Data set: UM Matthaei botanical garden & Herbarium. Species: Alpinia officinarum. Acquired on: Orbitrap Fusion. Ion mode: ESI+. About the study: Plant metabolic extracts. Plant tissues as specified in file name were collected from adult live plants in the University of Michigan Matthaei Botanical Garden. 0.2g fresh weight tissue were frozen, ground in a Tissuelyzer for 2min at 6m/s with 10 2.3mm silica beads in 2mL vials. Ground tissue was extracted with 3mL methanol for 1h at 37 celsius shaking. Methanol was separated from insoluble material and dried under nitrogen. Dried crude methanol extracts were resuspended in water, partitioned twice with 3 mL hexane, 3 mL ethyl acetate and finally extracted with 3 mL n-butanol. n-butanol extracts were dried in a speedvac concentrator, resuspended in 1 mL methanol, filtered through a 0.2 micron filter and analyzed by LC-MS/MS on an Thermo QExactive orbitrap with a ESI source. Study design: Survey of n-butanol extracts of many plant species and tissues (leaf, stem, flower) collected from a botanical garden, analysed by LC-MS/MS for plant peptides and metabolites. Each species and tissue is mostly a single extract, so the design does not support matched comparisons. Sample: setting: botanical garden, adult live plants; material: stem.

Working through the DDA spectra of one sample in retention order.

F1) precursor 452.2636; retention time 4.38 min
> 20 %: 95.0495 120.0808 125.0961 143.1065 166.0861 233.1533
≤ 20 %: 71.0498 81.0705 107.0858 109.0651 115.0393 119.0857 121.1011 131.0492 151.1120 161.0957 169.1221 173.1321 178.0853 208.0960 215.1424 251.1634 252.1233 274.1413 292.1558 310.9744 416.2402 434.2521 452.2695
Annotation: Ion formula C24H38NO7+; adduct and structure open. (p = 0.99).
Annotated peaks: m/z 71.0498 C4H7O+; m/z 81.0705 C6H9+; m/z 95.0495 C6H7O+; m/z 107.0858 C8H11+; m/z 109.0651 C7H9O+; m/z 115.0393 C5H7O3+; m/z 119.0857 C9H11+; m/z 120.0808 C8H10N+; m/z 121.1011 C9H13+; m/z 125.0961 C8H13O+; m/z 131.0492 C9H7O+; m/z 143.1065 C8H15O2+; m/z 151.1120 C10H15O+; m/z 161.0957 C11H13O+; m/z 166.0861 C9H12NO2+; m/z 169.1221 C10H17O2+; m/z 173.1321 C13H17+; m/z 178.0853 C10H12NO2+; m/z 208.0960 C11H14NO3+; m/z 215.1424 C15H19O+; m/z 233.1533 C15H21O2+; m/z 251.1634 C15H23O3+; m/z 252.1233 C13H18NO4+; m/z 434.2521 C24H36NO6+ (loss of H2O); m/z 452.2695 C24H38NO7+ precursor

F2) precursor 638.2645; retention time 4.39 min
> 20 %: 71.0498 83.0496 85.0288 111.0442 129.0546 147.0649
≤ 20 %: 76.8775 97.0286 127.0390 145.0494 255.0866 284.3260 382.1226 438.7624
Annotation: Ion C27H44NO16+, likely [M+NH4]+ of C27H40O16; structure open. (p = 0.98).
Annotated peaks: m/z 71.0498 C4H7O+; m/z 83.0496 C5H7O+; m/z 85.0288 C4H5O2+; m/z 97.0286 C5H5O2+; m/z 111.0442 C6H7O2+; m/z 127.0390 C6H7O3+; m/z 129.0546 C6H9O3+; m/z 145.0494 C6H9O4+; m/z 147.0649 C6H11O4+; m/z 255.0866 C12H15O6+

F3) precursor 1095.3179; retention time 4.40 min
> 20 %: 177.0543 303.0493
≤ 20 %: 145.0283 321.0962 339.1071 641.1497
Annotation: Ion C49H59O28+, likely [M+H]+ of C49H58O28; structure open. Likely class: Flavonoids. (p = 0.96).
Annotated peaks: m/z 145.0283 C9H5O2+; m/z 177.0543 C10H9O3+; m/z 303.0493 C15H11O7+; m/z 321.0962 C16H17O7+; m/z 339.1071 C16H19O8+; m/z 641.1497 C31H29O15+

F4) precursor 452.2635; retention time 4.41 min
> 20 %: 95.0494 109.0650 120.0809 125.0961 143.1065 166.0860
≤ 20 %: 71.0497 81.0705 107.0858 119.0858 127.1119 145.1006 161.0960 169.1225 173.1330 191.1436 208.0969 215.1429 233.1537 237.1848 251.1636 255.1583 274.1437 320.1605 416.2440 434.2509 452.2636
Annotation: Ion C24H38NO7+, likely [M+H]+ of C24H37NO7; structure open. (p = 0.93).
Annotated peaks: m/z 71.0497 C4H7O+; m/z 81.0705 C6H9+; m/z 95.0494 C6H7O+; m/z 107.0858 C8H11+; m/z 109.0650 C7H9O+; m/z 119.0858 C9H11+; m/z 120.0809 C8H10N+; m/z 125.0961 C8H13O+; m/z 127.1119 C8H15O+; m/z 143.1065 C8H15O2+; m/z 145.1006 C11H13+; m/z 161.0960 C11H13O+; m/z 166.0860 C9H12NO2+; m/z 169.1225 C10H17O2+; m/z 173.1330 C13H17+; m/z 191.1436 C13H19O+; m/z 208.0969 C11H14NO3+; m/z 215.1429 C15H19O+; m/z 233.1537 C15H21O2+; m/z 237.1848 C15H25O2+; m/z 251.1636 C15H23O3+; m/z 255.1583 C14H23O4+ (loss of C10H15NO3); m/z 274.1437 C16H20NO3+ (loss of C8H18O4); m/z 416.2440 C24H34NO5+ (loss of 2 H2O); m/z 452.2636 C24H38NO7+ precursor

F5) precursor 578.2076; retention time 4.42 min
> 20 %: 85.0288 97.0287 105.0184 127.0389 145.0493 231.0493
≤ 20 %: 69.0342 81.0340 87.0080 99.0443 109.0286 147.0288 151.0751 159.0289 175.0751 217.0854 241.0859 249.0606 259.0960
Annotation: Ion C24H36NO15+, likely [M+NH4]+ of C24H32O15; structure open. (p = 0.99).
Annotated peaks: m/z 69.0342 C4H5O+; m/z 81.0340 C5H5O+; m/z 85.0288 C4H5O2+; m/z 87.0080 C3H3O3+; m/z 97.0287 C5H5O2+; m/z 99.0443 C5H7O2+; m/z 105.0184 C3H5O4+; m/z 109.0286 C6H5O2+; m/z 127.0389 C6H7O3+; m/z 145.0493 C6H9O4+; m/z 147.0288 C5H7O5+; m/z 151.0751 C9H11O2+; m/z 159.0289 C6H7O5+; m/z 175.0751 C11H11O2+; m/z 217.0854 C13H13O3+; m/z 231.0493 C9H11O7+; m/z 241.0859 C15H13O3+; m/z 249.0606 C9H13O8+; m/z 259.0960 C15H15O4+

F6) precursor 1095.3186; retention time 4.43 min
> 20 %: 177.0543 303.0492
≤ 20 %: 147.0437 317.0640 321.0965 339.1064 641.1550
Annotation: Ion C49H59O28+, likely [M+H]+ of C49H58O28; structure open. Likely class: Flavonoids. (p = 0.96).
Annotated peaks: m/z 147.0437 C9H7O2+; m/z 177.0543 C10H9O3+; m/z 303.0492 C15H11O7+; m/z 321.0965 C16H17O7+; m/z 339.1064 C16H19O8+; m/z 641.1550 C24H33O20+

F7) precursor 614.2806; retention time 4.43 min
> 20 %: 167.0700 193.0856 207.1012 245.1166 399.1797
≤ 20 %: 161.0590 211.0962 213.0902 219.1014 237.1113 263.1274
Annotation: Ion C29H44NO13+, likely [M+NH4]+ of C29H40O13; structure open. (p = 0.99).
Annotated peaks: m/z 161.0590 C10H9O2+; m/z 167.0700 C9H11O3+; m/z 193.0856 C11H13O3+; m/z 207.1012 C12H15O3+; m/z 211.0962 C11H15O4+; m/z 213.0902 C14H13O2+; m/z 219.1014 C13H15O3+; m/z 237.1113 C13H17O4+; m/z 245.1166 C15H17O3+; m/z 263.1274 C15H19O4+

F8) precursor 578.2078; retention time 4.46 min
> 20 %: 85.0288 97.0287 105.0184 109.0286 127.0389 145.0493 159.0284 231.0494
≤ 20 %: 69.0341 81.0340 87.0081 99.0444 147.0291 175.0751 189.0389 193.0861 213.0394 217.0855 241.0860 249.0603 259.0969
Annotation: Ion C24H36NO15+, likely [M+NH4]+ of C24H32O15; structure open. (p = 0.99).
Annotated peaks: m/z 69.0341 C4H5O+; m/z 81.0340 C5H5O+; m/z 85.0288 C4H5O2+; m/z 87.0081 C3H3O3+; m/z 97.0287 C5H5O2+; m/z 99.0444 C5H7O2+; m/z 105.0184 C3H5O4+; m/z 109.0286 C6H5O2+; m/z 127.0389 C6H7O3+; m/z 145.0493 C6H9O4+; m/z 147.0291 C5H7O5+; m/z 159.0284 C6H7O5+; m/z 175.0751 C11H11O2+; m/z 189.0389 C7H9O6+; m/z 193.0861 C11H13O3+; m/z 213.0394 C9H9O6+; m/z 217.0855 C13H13O3+; m/z 231.0494 C9H11O7+; m/z 241.0860 C15H13O3+; m/z 249.0603 C9H13O8+; m/z 259.0969 C15H15O4+

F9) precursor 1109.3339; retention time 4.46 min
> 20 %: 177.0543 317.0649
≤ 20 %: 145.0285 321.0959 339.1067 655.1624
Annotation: Ion C50H61O28+, likely [M+H]+ of C50H60O28; structure open. Likely class: Flavonoids. (p = 0.93).
Annotated peaks: m/z 145.0285 C9H5O2+; m/z 177.0543 C10H9O3+; m/z 317.0649 C16H13O7+; m/z 321.0959 C16H17O7+; m/z 339.1067 C16H19O8+

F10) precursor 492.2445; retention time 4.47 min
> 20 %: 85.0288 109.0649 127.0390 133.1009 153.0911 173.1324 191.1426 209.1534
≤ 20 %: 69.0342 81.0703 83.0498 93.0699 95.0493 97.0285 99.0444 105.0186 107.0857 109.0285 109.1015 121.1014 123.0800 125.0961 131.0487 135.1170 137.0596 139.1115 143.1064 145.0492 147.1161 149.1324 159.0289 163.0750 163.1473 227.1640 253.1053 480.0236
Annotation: Ion C22H38NO11+, likely [M+NH4]+ of C22H34O11; structure open. (p = 0.97).
Annotated peaks: m/z 69.0342 C4H5O+; m/z 81.0703 C6H9+; m/z 83.0498 C5H7O+; m/z 85.0288 C4H5O2+; m/z 93.0699 C7H9+; m/z 95.0493 C6H7O+; m/z 97.0285 C5H5O2+; m/z 99.0444 C5H7O2+; m/z 105.0186 C3H5O4+; m/z 107.0857 C8H11+; m/z 109.0285 C6H5O2+; m/z 109.0649 C7H9O+; m/z 109.1015 C8H13+; m/z 121.1014 C9H13+; m/z 123.0800 C8H11O+; m/z 125.0961 C8H13O+; m/z 127.0390 C6H7O3+; m/z 131.0487 C9H7O+; m/z 133.1009 C10H13+; m/z 135.1170 C10H15+; m/z 137.0596 C8H9O2+; m/z 139.1115 C9H15O+; m/z 143.1064 C8H15O2+; m/z 145.0492 C6H9O4+; m/z 147.1161 C11H15+; m/z 149.1324 C11H17+; m/z 153.0911 C9H13O2+; m/z 159.0289 C6H7O5+; m/z 163.0750 C10H11O2+; m/z 163.1473 C12H19+; m/z 173.1324 C13H17+; m/z 191.1426 C13H19O+; m/z 209.1534 C13H21O2+; m/z 227.1640 C13H23O3+

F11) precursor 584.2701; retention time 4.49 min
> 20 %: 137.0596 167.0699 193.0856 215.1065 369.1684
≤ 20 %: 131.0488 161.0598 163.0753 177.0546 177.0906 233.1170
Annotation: Ion C28H42NO12+, likely [M+NH4]+ of C28H38O12; structure open. Likely class: Diarylheptanoids. (p = 0.99).
Annotated peaks: m/z 131.0488 C9H7O+; m/z 137.0596 C8H9O2+; m/z 161.0598 C10H9O2+; m/z 163.0753 C10H11O2+; m/z 167.0699 C9H11O3+; m/z 177.0546 C10H9O3+; m/z 177.0906 C11H13O2+; m/z 193.0856 C11H13O3+; m/z 215.1065 C14H15O2+; m/z 233.1170 C14H17O3+

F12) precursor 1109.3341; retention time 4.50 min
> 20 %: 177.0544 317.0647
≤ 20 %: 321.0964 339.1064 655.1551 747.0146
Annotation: Ion C50H61O28+, likely [M+H]+ of C50H60O28; structure open. (p = 0.90).
Annotated peaks: m/z 177.0544 C10H9O3+; m/z 317.0647 C16H13O7+; m/z 321.0964 C16H17O7+; m/z 339.1064 C16H19O8+; m/z 655.1551 C21H35O23+; m/z 747.0146 C26H19O26+

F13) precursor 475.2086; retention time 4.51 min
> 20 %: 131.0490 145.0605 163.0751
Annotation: Unknown.

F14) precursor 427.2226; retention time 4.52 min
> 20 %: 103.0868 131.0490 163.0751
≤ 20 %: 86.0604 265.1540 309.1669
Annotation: Ion formula probably C24H31N2O5+. (p = 0.79).
Annotated peaks: m/z 86.0604 C4H8NO+; m/z 103.0868 C4H11N2O+; m/z 131.0490 C9H7O+; m/z 163.0751 C10H11O2+; m/z 265.1540 C14H21N2O3+ (loss of C10H10O2)

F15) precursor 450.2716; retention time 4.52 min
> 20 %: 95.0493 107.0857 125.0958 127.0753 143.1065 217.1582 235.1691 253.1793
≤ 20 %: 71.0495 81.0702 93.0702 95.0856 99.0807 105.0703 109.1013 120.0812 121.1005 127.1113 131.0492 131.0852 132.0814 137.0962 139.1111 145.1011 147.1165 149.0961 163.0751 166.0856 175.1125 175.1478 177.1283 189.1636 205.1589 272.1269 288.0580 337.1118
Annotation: Ion C21H40NO9+, likely [M+NH4]+ of C21H36O9; structure open. (p = 0.93).
Annotated peaks: m/z 71.0495 C4H7O+; m/z 81.0702 C6H9+; m/z 93.0702 C7H9+; m/z 95.0493 C6H7O+; m/z 95.0856 C7H11+; m/z 99.0807 C6H11O+; m/z 105.0703 C8H9+; m/z 107.0857 C8H11+; m/z 109.1013 C8H13+; m/z 121.1005 C9H13+; m/z 125.0958 C8H13O+; m/z 127.0753 C7H11O2+; m/z 127.1113 C8H15O+; m/z 131.0492 C9H7O+; m/z 131.0852 C10H11+; m/z 137.0962 C9H13O+; m/z 139.1111 C9H15O+; m/z 143.1065 C8H15O2+; m/z 145.1011 C11H13+; m/z 147.1165 C11H15+; m/z 149.0961 C10H13O+; m/z 163.0751 C10H11O2+; m/z 166.0856 C9H12NO2+; m/z 175.1125 C12H15O+; m/z 175.1478 C13H19+; m/z 177.1283 C12H17O+; m/z 189.1636 C14H21+; m/z 205.1589 C14H21O+; m/z 217.1582 C15H21O+; m/z 235.1691 C15H23O2+; m/z 253.1793 C15H25O3+ (loss of C6H15NO6)

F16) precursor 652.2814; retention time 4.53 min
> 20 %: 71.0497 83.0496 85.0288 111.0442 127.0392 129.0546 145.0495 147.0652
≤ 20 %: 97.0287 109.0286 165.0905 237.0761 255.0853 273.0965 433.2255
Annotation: Ion C28H46NO16+, likely [M+NH4]+ of C28H42O16; structure open. (p = 0.99).
Annotated peaks: m/z 71.0497 C4H7O+; m/z 83.0496 C5H7O+; m/z 85.0288 C4H5O2+; m/z 97.0287 C5H5O2+; m/z 109.0286 C6H5O2+; m/z 111.0442 C6H7O2+; m/z 127.0392 C6H7O3+; m/z 129.0546 C6H9O3+; m/z 145.0495 C6H9O4+; m/z 147.0652 C6H11O4+; m/z 165.0905 C10H13O2+; m/z 237.0761 C12H13O5+; m/z 255.0853 C12H15O6+; m/z 273.0965 C12H17O7+

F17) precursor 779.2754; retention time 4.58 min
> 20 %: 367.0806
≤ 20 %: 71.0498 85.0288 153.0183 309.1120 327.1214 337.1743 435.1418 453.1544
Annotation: Not annotated.

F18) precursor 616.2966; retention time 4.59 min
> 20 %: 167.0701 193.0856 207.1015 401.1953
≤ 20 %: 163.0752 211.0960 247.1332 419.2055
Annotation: Ion C29H46NO13+, likely [M+NH4]+ of C29H42O13; structure open. (p = 0.99).
Annotated peaks: m/z 163.0752 C10H11O2+; m/z 167.0701 C9H11O3+; m/z 193.0856 C11H13O3+; m/z 207.1015 C12H15O3+; m/z 211.0960 C11H15O4+; m/z 247.1332 C15H19O3+; m/z 419.2055 C23H31O7+ (loss of C6H15NO6)
Chance of each structure for C29H42O13 [M+NH4]+: COc1cc(CCC(O)CC(CCc2cc(OC)c(O)c(OC)c2)OC2OC(CO)C(O)C(O)C2O)cc(OC)c1O (in silico), p=0.13; COc1cc(CCC(O)CC(O)CCc2cc(OC)c(OC3OC(CO)C(O)C(O)C3O)c(OC)c2)cc(OC)c1O (in silico), p=0.03; other, p=0.84
